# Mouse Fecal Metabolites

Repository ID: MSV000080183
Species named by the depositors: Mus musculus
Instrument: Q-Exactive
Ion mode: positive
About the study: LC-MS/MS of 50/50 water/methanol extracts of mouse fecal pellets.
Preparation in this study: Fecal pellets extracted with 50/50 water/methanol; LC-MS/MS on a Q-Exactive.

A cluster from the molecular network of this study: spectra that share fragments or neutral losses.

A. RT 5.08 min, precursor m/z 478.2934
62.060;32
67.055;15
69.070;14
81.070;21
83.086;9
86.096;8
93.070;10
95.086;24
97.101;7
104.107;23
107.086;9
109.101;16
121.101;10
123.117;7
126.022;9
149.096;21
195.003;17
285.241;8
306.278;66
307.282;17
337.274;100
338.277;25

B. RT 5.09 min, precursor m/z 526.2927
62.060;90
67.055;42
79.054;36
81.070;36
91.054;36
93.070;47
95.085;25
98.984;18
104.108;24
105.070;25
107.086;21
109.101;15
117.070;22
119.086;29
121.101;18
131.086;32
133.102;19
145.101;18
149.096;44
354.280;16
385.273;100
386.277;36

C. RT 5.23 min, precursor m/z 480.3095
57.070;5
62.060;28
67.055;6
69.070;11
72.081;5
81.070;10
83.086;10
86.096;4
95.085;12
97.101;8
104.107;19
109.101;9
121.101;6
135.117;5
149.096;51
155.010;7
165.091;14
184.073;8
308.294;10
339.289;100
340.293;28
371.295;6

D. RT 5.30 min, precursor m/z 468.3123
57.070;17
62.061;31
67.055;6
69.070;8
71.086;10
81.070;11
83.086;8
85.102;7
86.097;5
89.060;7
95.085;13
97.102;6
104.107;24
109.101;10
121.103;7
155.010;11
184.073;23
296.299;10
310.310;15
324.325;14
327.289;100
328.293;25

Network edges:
C = A +H2 (2.016)
B = A +C4 (47.999)
C = D +C (11.997)

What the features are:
A: [M+H]+ of LPE 18:2, C23H44NO7P (rule-based lipid annotation). Double-bond position and branching are not determined.
C: Composition C23H47NO7P+; not identified further.
B: Composition C27H45NO7P+; not identified further.
D: Composition C22H47NO7P+; not identified further. Likely class: Glycerophospholipids. Confidence 1.00.
